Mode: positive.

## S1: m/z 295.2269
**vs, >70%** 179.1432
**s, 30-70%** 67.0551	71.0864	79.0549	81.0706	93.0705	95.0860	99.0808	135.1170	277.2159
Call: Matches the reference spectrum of FA 18:3;O: C18H30O3, ion [M+H]+. The places of the oxygens and of any double bond are not determined. Collision energy 27.5.
Peak assignments: 67.0551: C5H7+; 71.0864: C5H11+; 79.0549: C6H7+; 81.0706: C6H9+; 93.0705: C7H9+; 95.0860: C7H11+; 99.0808: C6H11O+ (C12H20O2 lost); 135.1170: C10H15+ (C8H16O3 lost); 179.1432: C12H19O+ (C6H12O2 lost); 277.2159: C18H29O2+ (H2O lost)

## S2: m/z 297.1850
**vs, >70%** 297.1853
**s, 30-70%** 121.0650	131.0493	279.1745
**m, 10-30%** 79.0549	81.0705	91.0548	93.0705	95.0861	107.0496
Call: The ion is C20H25O2+. Collision energy 27.5.
Peak assignments: 79.0549: C6H7+; 81.0705: C6H9+; 91.0548: C7H7+; 93.0705: C7H9+; 95.0861: C7H11+; 107.0496: C7H7O+ (C13H18O lost); 121.0650: C8H9O+ (C12H16O lost); 131.0493: C9H7O+ (C11H18O lost); 279.1745: C20H23O+ (H2O lost); 297.1853: C20H25O2+ (precursor)

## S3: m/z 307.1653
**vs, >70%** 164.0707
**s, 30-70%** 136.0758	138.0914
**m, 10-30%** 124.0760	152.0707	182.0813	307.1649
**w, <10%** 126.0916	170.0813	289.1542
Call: The ion is C16H23N2O4+. Collision energy 27.5.
Peak assignments: 124.0760: C7H10NO+ (C9H13NO3 lost); 126.0916: C7H12NO+ (C9H11NO3 lost); 136.0758: C8H10NO+ (C8H13NO3 lost); 138.0914: C8H12NO+ (C8H11NO3 lost); 152.0707: C8H10NO2+ (C8H13NO2 lost); 164.0707: C9H10NO2+ (C7H13NO2 lost); 170.0813: C8H12NO3+ (C8H11NO lost); 182.0813: C9H12NO3+ (C7H11NO lost); 307.1649: C16H23N2O4+ (precursor)

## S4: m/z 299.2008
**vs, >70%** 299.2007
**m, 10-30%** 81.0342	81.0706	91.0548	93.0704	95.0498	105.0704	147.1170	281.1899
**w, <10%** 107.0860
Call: C20H28O3, seen as [M+H-H2O]+. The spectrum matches Cafestol, CC12CCc3occc3C1CCC13CC(CCC12)C(O)(CO)C3 (MSI level 2). Collision energy 27.5.
Peak assignments: 81.0342: C5H5O+; 81.0706: C6H9+; 91.0548: C7H7+; 93.0704: C7H9+; 95.0498: C6H7O+; 105.0704: C8H9+ (C12H18O2 lost); 107.0860: C8H11+ (C12H16O2 lost); 147.1170: C11H15+ (C9H12O2 lost); 281.1899: C20H25O+ (H2O lost); 299.2007: C20H27O2+ (precursor)

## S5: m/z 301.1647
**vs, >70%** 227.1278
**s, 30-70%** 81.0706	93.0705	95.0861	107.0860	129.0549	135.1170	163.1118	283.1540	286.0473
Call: Tentative composition C15H25O6+. Collision energy 27.5.
Peak assignments: 81.0706: C6H9+; 93.0705: C7H9+; 95.0861: C7H11+; 107.0860: C8H11+ (C7H14O6 lost); 129.0549: C6H9O3+ (C9H16O3 lost); 135.1170: C10H15+ (C5H10O6 lost); 163.1118: C11H15O+ (C4H10O5 lost); 227.1278: C12H19O4+ (C3H6O2 lost); 283.1540: C15H23O5+ (H2O lost)

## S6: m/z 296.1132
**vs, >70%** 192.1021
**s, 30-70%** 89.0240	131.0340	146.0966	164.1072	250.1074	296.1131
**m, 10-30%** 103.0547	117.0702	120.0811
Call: Ion C14H18NO6+, likely [M+H]+ of C14H17NO6; structure open. Collision energy 27.5.
Peak assignments: 89.0240: C3H5O3+; 103.0547: C8H7+ (C6H11NO6 lost); 117.0702: C9H9+ (C5H9NO6 lost); 120.0811: C8H10N+ (C6H8O6 lost); 131.0340: C5H7O4+ (C9H11NO2 lost); 146.0966: C10H12N+ (C4H6O6 lost); 164.1072: C10H14NO+ (C4H4O5 lost); 192.1021: C11H14NO2+ (C3H4O4 lost); 250.1074: C13H16NO4+ (CH2O2 lost); 296.1131: C14H18NO6+ (precursor)

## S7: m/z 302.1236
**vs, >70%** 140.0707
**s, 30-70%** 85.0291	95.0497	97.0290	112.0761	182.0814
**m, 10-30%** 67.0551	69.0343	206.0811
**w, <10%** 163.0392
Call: The ion is C13H20NO7+. Collision energy 27.5.
Peak assignments: 67.0551: C5H7+; 69.0343: C4H5O+; 85.0291: C4H5O2+; 95.0497: C6H7O+; 97.0290: C5H5O2+; 112.0761: C6H10NO+ (C7H10O6 lost); 140.0707: C7H10NO2+ (C6H10O5 lost); 163.0392: C9H7O3+ (C4H13NO4 lost); 182.0814: C9H12NO3+ (C4H8O4 lost); 206.0811: C11H12NO3+ (C2H8O4 lost)

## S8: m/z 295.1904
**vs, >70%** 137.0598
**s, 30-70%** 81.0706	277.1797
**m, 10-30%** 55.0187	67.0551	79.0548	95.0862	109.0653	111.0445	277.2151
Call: The ion is C17H27O4+. Collision energy 27.5.
Peak assignments: 55.0187: C3H3O+; 67.0551: C5H7+; 79.0548: C6H7+; 81.0706: C6H9+; 95.0862: C7H11+; 109.0653: C7H9O+ (C10H18O3 lost); 111.0445: C6H7O2+ (C11H20O2 lost); 137.0598: C8H9O2+ (C9H18O2 lost); 277.1797: C17H25O3+ (H2O lost)

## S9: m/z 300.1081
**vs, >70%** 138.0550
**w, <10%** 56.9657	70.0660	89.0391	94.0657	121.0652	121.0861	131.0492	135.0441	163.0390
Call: The ion is C13H18NO7+. Collision energy 27.5.
Peak assignments: 138.0550: C7H8NO2+ (C6H10O5 lost); 163.0390: C9H7O3+ (C4H11NO4 lost)

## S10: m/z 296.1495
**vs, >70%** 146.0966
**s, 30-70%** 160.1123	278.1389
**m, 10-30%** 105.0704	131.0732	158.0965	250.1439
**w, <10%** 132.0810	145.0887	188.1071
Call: Ion C15H22NO5+, likely [M+H]+ of C15H21NO5; structure open. Collision energy 27.5.
Candidates for C15H21NO5 [M+H]+, with the chance of each: COCC(=O)N(c1c(C)cccc1CO)C(C)C(=O)OC, p=49%; none of these, p=51%
Peak assignments: 105.0704: C8H9+ (C7H13NO5 lost); 131.0732: C9H9N+•; 132.0810: C9H10N+ (C6H12O5 lost); 146.0966: C10H12N+ (C5H10O5 lost); 158.0965: C11H12N+ (C4H10O5 lost); 160.1123: C11H14N+ (C4H8O5 lost); 188.1071: C12H14NO+ (C3H8O4 lost); 250.1439: C14H20NO3+ (CH2O2 lost); 278.1389: C15H20NO4+ (H2O lost)

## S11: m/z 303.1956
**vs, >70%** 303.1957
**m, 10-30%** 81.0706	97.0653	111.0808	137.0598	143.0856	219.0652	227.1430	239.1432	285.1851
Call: The ion is C19H27O3+. Collision energy 27.5.
Peak assignments: 81.0706: C6H9+; 97.0653: C6H9O+; 111.0808: C7H11O+ (C12H16O2 lost); 137.0598: C8H9O2+ (C11H18O lost); 143.0856: C11H11+ (C8H16O3 lost); 227.1430: C16H19O+ (C3H8O2 lost); 239.1432: C17H19O+ (C2H8O2 lost); 285.1851: C19H25O2+ (H2O lost); 303.1957: C19H27O3+ (precursor)

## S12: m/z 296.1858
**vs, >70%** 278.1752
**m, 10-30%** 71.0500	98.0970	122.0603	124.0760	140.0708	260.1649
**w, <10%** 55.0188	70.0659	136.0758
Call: The ion is C16H26NO4+. Collision energy 27.5.
Peak assignments: 55.0188: C3H3O+; 70.0659: C4H8N+; 71.0500: C4H7O+; 98.0970: C6H12N+ (C10H14O4 lost); 122.0603: C7H8NO+ (C9H18O3 lost); 124.0760: C7H10NO+ (C9H16O3 lost); 136.0758: C8H10NO+ (C8H16O3 lost); 140.0708: C7H10NO2+ (C9H16O2 lost); 260.1649: C16H22NO2+ (2 H2O lost); 278.1752: C16H24NO3+ (H2O lost)

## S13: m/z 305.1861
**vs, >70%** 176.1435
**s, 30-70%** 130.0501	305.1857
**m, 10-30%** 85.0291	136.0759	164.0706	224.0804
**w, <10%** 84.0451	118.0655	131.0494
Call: Ion C17H25N2O3+, likely [M+H]+ of C17H24N2O3; structure open. Collision energy 27.5.
Candidates for C17H24N2O3 [M+H]+, with the chance of each: NC(CCC(=O)Nc1ccc(C2CCCCC2)cc1)C(=O)O (in silico), p=13%; none of these, p=87%
Peak assignments: 84.0451: C4H6NO+; 85.0291: C4H5O2+; 118.0655: C8H8N+ (C9H17NO3 lost); 130.0501: C5H8NO3+ (C12H17N lost); 131.0494: C9H7O+ (C8H18N2O2 lost); 136.0759: C8H10NO+ (C9H15NO2 lost); 164.0706: C9H10NO2+ (C8H15NO lost); 176.1435: C12H18N+ (C5H7NO3 lost); 305.1857: C17H25N2O3+ (precursor)

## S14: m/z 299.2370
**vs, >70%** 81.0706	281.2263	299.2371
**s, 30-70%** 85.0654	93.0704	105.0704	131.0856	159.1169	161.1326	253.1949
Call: [M+H-H2O]+, C21H32O2, CC(=O)C1CCC2C3CC=C4CC(O)CCC4(C)C3CCC12C, pregnenolone [level 2]. Collision energy 27.5.
Peak assignments: 81.0706: C6H9+; 85.0654: C5H9O+; 93.0704: C7H9+; 105.0704: C8H9+ (C13H22O lost); 131.0856: C10H11+ (C11H20O lost); 159.1169: C12H15+ (C9H16O lost); 161.1326: C12H17+ (C9H14O lost); 253.1949: C19H25+ (C2H6O lost); 281.2263: C21H29+ (H2O lost); 299.2371: C21H31O+ (precursor)

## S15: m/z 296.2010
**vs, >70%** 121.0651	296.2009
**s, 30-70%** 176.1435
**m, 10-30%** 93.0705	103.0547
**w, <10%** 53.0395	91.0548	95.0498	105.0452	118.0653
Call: The ion is C20H26NO+. Collision energy 27.5.
Peak assignments: 91.0548: C7H7+; 93.0705: C7H9+; 103.0547: C8H7+ (C12H19NO lost); 121.0651: C8H9O+ (C12H17N lost); 176.1435: C12H18N+ (C8H8O lost); 296.2009: C20H26NO+ (precursor)

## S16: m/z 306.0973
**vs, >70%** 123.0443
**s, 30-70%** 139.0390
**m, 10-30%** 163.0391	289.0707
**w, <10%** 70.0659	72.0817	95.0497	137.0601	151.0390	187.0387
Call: The ion is C15H16NO6+. Collision energy 27.5.
Peak assignments: 95.0497: C6H7O+; 123.0443: C7H7O2+ (C8H9NO4 lost); 137.0601: C8H9O2+ (C7H7NO4 lost); 139.0390: C7H7O3+ (C8H9NO3 lost); 151.0390: C8H7O3+ (C7H9NO3 lost); 163.0391: C9H7O3+ (C6H9NO3 lost); 187.0387: C11H7O3+ (C4H9NO3 lost); 289.0707: C15H13O6+ (NH3 lost)

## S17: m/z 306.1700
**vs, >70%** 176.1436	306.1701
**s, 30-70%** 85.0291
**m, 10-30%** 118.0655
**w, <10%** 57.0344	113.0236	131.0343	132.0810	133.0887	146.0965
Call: The ion is C17H24NO4+. Collision energy 27.5.
Peak assignments: 85.0291: C4H5O2+; 118.0655: C8H8N+ (C9H16O4 lost); 132.0810: C9H10N+ (C8H14O4 lost); 146.0965: C10H12N+ (C7H12O4 lost); 176.1436: C12H18N+ (C5H6O4 lost); 306.1701: C17H24NO4+ (precursor)

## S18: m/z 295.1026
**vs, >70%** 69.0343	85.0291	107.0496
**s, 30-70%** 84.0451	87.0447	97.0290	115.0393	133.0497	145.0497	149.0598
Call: The ion is C11H19O9+. Collision energy 27.5.
Peak assignments: 69.0343: C4H5O+; 85.0291: C4H5O2+; 87.0447: C4H7O2+; 97.0290: C5H5O2+ (C6H14O7 lost); 107.0496: C7H7O+ (C4H12O8 lost); 115.0393: C5H7O3+ (C6H12O6 lost); 133.0497: C5H9O4+ (C6H10O5 lost); 145.0497: C6H9O4+ (C5H10O5 lost); 149.0598: C9H9O2+ (C2H10O7 lost)

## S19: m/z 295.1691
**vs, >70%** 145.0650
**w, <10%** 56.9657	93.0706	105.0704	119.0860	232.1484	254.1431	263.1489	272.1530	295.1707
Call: Tentative composition C20H23O2+. Collision energy 27.5.
Peak assignments: 93.0706: C7H9+; 105.0704: C8H9+ (C12H14O2 lost); 119.0860: C9H11+ (C11H12O2 lost); 145.0650: C10H9O+ (C10H14O lost); 295.1707: C20H23O2+ (precursor)

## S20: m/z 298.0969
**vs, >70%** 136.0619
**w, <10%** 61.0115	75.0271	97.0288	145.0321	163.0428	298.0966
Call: 5'-methylthioadenosine, C11H15N5O3S, [M+H]+, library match (level 2). SMILES CSCC1OC(n2cnc3c(N)ncnc32)C(O)C1O No standard was run, so an isomer is possible. Collision energy 27.5.
Peak assignments: 61.0115: C2H5S+; 75.0271: C3H7S+; 97.0288: C5H5O2+; 136.0619: C5H6N5+ protonated adenine; 145.0321: C6H9O2S+ (C5H7N5O lost); 163.0428: C6H11O3S+ (C5H5N5 lost); 298.0966: C11H16N5O3S+ (precursor)

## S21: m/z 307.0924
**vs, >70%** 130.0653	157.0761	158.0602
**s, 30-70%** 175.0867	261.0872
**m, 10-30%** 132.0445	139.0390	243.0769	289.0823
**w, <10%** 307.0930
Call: Ion C14H15N2O6+, likely [M+H]+ of C14H14N2O6; structure open. Collision energy 27.5.
Peak assignments: 130.0653: C9H8N+ (C5H7NO6 lost); 132.0445: C8H6NO+ (C6H9NO5 lost); 139.0390: C7H7O3+ (C7H8N2O3 lost); 157.0761: C10H9N2+ (C4H6O6 lost); 158.0602: C10H8NO+ (C4H7NO5 lost); 175.0867: C10H11N2O+ (C4H4O5 lost); 243.0769: C13H11N2O3+ (CH2O2 + H2O lost); 261.0872: C13H13N2O4+ (CH2O2 lost); 289.0823: C14H13N2O5+ (H2O lost); 307.0930: C14H15N2O6+ (precursor)

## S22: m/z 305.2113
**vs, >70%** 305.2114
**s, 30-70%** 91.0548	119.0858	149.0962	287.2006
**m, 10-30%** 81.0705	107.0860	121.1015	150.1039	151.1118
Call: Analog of FA 18:4;O; mass difference +12.0000, +C. Ion C19H29O3+, neutral C19H28O3. The formula is firmer than the structure. Collision energy 27.5.
Peak assignments: 81.0705: C6H9+; 91.0548: C7H7+; 107.0860: C8H11+ (C11H18O3 lost); 119.0858: C9H11+ (C10H18O3 lost); 121.1015: C9H13+ (C10H16O3 lost); 149.0962: C10H13O+ (C9H16O2 lost); 150.1039: C10H14O+•; 151.1118: C10H15O+ (C9H14O2 lost); 287.2006: C19H27O2+ (H2O lost); 305.2114: C19H29O3+ (precursor)

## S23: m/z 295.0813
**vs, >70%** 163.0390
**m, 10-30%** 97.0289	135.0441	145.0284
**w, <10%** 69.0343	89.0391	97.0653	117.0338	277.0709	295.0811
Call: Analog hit: Chlorogenic Acid | O=C(C=Cc1ccc(O)c(O)c1)OC1CC(O)(C(=O)O)CC(O)C1O | [M+H-H2O]+ | delta -42.0106 | -C2H2O. Ion formula C14H15O7+. The formula is firmer than the structure. Collision energy 27.5.
Peak assignments: 69.0343: C4H5O+; 89.0391: C7H5+; 97.0289: C5H5O2+ (C9H10O5 lost); 117.0338: C8H5O+ (C6H10O6 lost); 135.0441: C8H7O2+ (C6H8O5 lost); 145.0284: C9H5O2+ (C5H10O5 lost); 163.0390: C9H7O3+ (C5H8O4 lost); 295.0811: C14H15O7+ (precursor)

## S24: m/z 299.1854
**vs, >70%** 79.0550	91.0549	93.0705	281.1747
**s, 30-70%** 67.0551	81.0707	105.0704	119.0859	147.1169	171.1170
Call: The ion is C16H27O5+. Collision energy 27.5.
Peak assignments: 67.0551: C5H7+; 79.0550: C6H7+; 81.0707: C6H9+; 91.0549: C7H7+; 93.0705: C7H9+; 105.0704: C8H9+ (C8H18O5 lost); 119.0859: C9H11+ (C7H16O5 lost); 147.1169: C11H15+ (C5H12O5 lost); 171.1170: C13H15+ (C3H12O5 lost); 281.1747: C16H25O4+ (H2O lost)

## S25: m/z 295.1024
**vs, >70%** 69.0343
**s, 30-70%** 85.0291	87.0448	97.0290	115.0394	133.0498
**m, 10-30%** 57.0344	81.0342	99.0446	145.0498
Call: The ion is C11H19O9+. Collision energy 27.5.
Peak assignments: 57.0344: C3H5O+; 69.0343: C4H5O+; 81.0342: C5H5O+; 85.0291: C4H5O2+; 87.0448: C4H7O2+; 97.0290: C5H5O2+ (C6H14O7 lost); 99.0446: C5H7O2+ (C6H12O7 lost); 115.0394: C5H7O3+ (C6H12O6 lost); 133.0498: C5H9O4+ (C6H10O5 lost); 145.0498: C6H9O4+ (C5H10O5 lost)

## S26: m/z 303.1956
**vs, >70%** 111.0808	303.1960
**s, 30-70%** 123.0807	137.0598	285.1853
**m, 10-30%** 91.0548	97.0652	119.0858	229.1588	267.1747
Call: The ion is C19H27O3+. Collision energy 27.5.
Peak assignments: 91.0548: C7H7+; 97.0652: C6H9O+; 111.0808: C7H11O+ (C12H16O2 lost); 119.0858: C9H11+ (C10H16O3 lost); 123.0807: C8H11O+ (C11H16O2 lost); 137.0598: C8H9O2+ (C11H18O lost); 229.1588: C16H21O+ (C3H6O2 lost); 267.1747: C19H23O+ (2 H2O lost); 285.1853: C19H25O2+ (H2O lost); 303.1960: C19H27O3+ (precursor)

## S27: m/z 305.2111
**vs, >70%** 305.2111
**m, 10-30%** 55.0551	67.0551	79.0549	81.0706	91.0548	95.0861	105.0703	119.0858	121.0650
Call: The ion is C19H29O3+. Collision energy 27.5.
Peak assignments: 55.0551: C4H7+; 67.0551: C5H7+; 79.0549: C6H7+; 81.0706: C6H9+; 91.0548: C7H7+; 95.0861: C7H11+; 105.0703: C8H9+; 119.0858: C9H11+ (C10H18O3 lost); 121.0650: C8H9O+ (C11H20O2 lost); 305.2111: C19H29O3+ (precursor)

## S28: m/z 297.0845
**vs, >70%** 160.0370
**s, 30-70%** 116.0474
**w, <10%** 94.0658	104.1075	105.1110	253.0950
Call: The ion is C14H14N2NaO4+. Class: Pyridines and derivatives. Collision energy 27.5.
Peak assignments: 116.0474: C6H7NNa+ (C8H7NO4 lost); 160.0370: C7H7NNaO2+ (C7H7NO2 lost)

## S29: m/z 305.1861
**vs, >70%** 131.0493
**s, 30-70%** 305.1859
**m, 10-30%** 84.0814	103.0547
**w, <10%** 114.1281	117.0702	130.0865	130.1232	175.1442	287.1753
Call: Ion C17H25N2O3+, likely [M+H]+ of C17H24N2O3; structure open. Collision energy 27.5.
Peak assignments: 84.0814: C5H10N+; 103.0547: C8H7+; 131.0493: C9H7O+ (C8H18N2O2 lost); 175.1442: C8H19N2O2+ (C9H6O lost); 305.1859: C17H25N2O3+ (precursor)

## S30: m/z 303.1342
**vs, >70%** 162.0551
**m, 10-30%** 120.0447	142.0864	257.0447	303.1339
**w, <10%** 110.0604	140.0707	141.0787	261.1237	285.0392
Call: Formula only (level 4): C16H18N2O4, [M+H]+. Collision energy 27.5.
Peak assignments: 110.0604: C6H8NO+ (C10H11NO3 lost); 120.0447: C7H6NO+ (C9H13NO3 lost); 140.0707: C7H10NO2+ (C9H9NO2 lost); 142.0864: C7H12NO2+ (C9H7NO2 lost); 162.0551: C9H8NO2+ (C7H11NO2 lost); 261.1237: C14H17N2O3+ (C2H2O lost); 303.1339: C16H19N2O4+ (precursor)

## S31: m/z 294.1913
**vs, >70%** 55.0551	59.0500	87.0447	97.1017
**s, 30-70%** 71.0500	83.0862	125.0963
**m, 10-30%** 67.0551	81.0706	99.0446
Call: Ion C13H28NO6+, likely [M+NH4]+ of C13H24O6; structure open. Collision energy 27.5.
Peak assignments: 55.0551: C4H7+; 59.0500: C3H7O+; 67.0551: C5H7+; 71.0500: C4H7O+; 81.0706: C6H9+; 83.0862: C6H11+; 87.0447: C4H7O2+; 97.1017: C7H13+ (C6H15NO6 lost); 99.0446: C5H7O2+ (C8H21NO4 lost); 125.0963: C8H13O+ (C5H15NO5 lost)

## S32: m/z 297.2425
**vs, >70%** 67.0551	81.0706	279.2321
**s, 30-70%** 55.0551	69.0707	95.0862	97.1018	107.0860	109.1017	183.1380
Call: The ion is C18H33O3+. Collision energy 27.5.
Peak assignments: 55.0551: C4H7+; 67.0551: C5H7+; 69.0707: C5H9+; 81.0706: C6H9+; 95.0862: C7H11+; 97.1018: C7H13+; 107.0860: C8H11+ (C10H22O3 lost); 109.1017: C8H13+ (C10H20O3 lost); 183.1380: C11H19O2+ (C7H14O lost); 279.2321: C18H31O2+ (H2O lost)

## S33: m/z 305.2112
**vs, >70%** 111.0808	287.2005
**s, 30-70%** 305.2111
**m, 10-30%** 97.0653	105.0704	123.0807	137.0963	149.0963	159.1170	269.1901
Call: Ion C19H29O3+, likely [M+H]+ of C19H28O3; structure open. Collision energy 27.5.
Candidates for C19H28O3 [M+H]+, with the chance of each: CC1=C2CCC34CC(CCC3C2(C)CCC1=O)C(O)(CO)C4, p=35%; none of these, p=65%
Peak assignments: 97.0653: C6H9O+; 105.0704: C8H9+; 111.0808: C7H11O+ (C12H18O2 lost); 123.0807: C8H11O+ (C11H18O2 lost); 137.0963: C9H13O+ (C10H16O2 lost); 149.0963: C10H13O+ (C9H16O2 lost); 159.1170: C12H15+ (C7H14O3 lost); 269.1901: C19H25O+ (2 H2O lost); 287.2005: C19H27O2+ (H2O lost); 305.2111: C19H29O3+ (precursor)

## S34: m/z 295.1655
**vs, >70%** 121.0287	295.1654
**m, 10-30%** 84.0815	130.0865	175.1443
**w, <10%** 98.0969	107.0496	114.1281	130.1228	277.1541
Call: Ion C15H23N2O4+, likely [M+H]+ of C15H22N2O4; structure open. Collision energy 27.5.
Peak assignments: 84.0815: C5H10N+; 114.1281: C7H16N+ (C8H7NO4 lost); 121.0287: C7H5O2+ (C8H18N2O2 lost); 130.0865: C6H12NO2+ (C9H11NO2 lost); 130.1228: C7H16NO+ (C8H7NO3 lost); 175.1443: C8H19N2O2+ (C7H4O2 lost); 295.1654: C15H23N2O4+ (precursor)

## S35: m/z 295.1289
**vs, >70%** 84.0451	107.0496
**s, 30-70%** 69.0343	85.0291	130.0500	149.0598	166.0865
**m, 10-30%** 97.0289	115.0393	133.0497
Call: Ion C14H19N2O5+, likely [M+H]+ of C14H18N2O5; structure open. Collision energy 27.5.
Candidates for C14H18N2O5 [M+H]+, with the chance of each: NC(CCC(=O)NC(CC(=O)O)c1ccccc1)C(=O)O, p=44%; Glutamylphenylalanine, NC(CCC(=O)NC(Cc1ccccc1)C(=O)O)C(=O)O, p=9%; 2-[(3-amino-3-phenylpropanoyl)amino]pentanedioic acid, NC(CC(=O)NC(CCC(=O)O)C(=O)O)c1ccccc1, p=8%; none of these, p=39%
Peak assignments: 69.0343: C4H5O+; 84.0451: C4H6NO+; 85.0291: C4H5O2+; 97.0289: C5H5O2+ (C9H14N2O3 lost); 107.0496: C7H7O+ (C7H12N2O4 lost); 115.0393: C5H7O3+ (C9H12N2O2 lost); 130.0500: C5H8NO3+ (C9H11NO2 lost); 133.0497: C5H9O4+ (C9H10N2O lost); 149.0598: C9H9O2+ (C5H10N2O3 lost); 166.0865: C9H12NO2+ (C5H7NO3 lost)

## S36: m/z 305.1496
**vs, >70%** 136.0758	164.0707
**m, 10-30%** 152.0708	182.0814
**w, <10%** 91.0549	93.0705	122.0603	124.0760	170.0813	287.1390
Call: The ion is C16H21N2O4+. Collision energy 27.5.
Peak assignments: 122.0603: C7H8NO+ (C9H13NO3 lost); 124.0760: C7H10NO+ (C9H11NO3 lost); 136.0758: C8H10NO+ (C8H11NO3 lost); 152.0708: C8H10NO2+ (C8H11NO2 lost); 164.0707: C9H10NO2+ (C7H11NO2 lost); 170.0813: C8H12NO3+ (C8H9NO lost); 182.0814: C9H12NO3+ (C7H9NO lost); 287.1390: C16H19N2O3+ (H2O lost)

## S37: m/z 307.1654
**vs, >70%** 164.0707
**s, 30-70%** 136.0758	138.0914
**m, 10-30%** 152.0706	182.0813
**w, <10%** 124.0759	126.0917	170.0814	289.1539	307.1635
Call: The ion is C16H23N2O4+. Collision energy 27.5.
Peak assignments: 124.0759: C7H10NO+ (C9H13NO3 lost); 126.0917: C7H12NO+ (C9H11NO3 lost); 136.0758: C8H10NO+ (C8H13NO3 lost); 138.0914: C8H12NO+ (C8H11NO3 lost); 152.0706: C8H10NO2+ (C8H13NO2 lost); 164.0707: C9H10NO2+ (C7H13NO2 lost); 170.0814: C8H12NO3+ (C8H11NO lost); 182.0813: C9H12NO3+ (C7H11NO lost); 307.1635: C16H23N2O4+ (precursor)

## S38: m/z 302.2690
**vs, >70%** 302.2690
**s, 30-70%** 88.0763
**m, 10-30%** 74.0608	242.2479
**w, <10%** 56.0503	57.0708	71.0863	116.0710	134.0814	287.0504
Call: The ion is C17H36NO3+. Collision energy 27.5.
Peak assignments: 56.0503: C3H6N+; 57.0708: C4H9+; 71.0863: C5H11+; 74.0608: C3H8NO+; 88.0763: C4H10NO+; 116.0710: C5H10NO2+ (C12H26O lost); 134.0814: C5H12NO3+ (C12H24 lost); 242.2479: C15H32NO+ (C2H4O2 lost); 302.2690: C17H36NO3+ (precursor)

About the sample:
Species named by the depositors: Coffea arabica
Acquired on: Q Exactive
Study: Reference metabolome of Coffea arabica, several tissues, redundant spectra removed
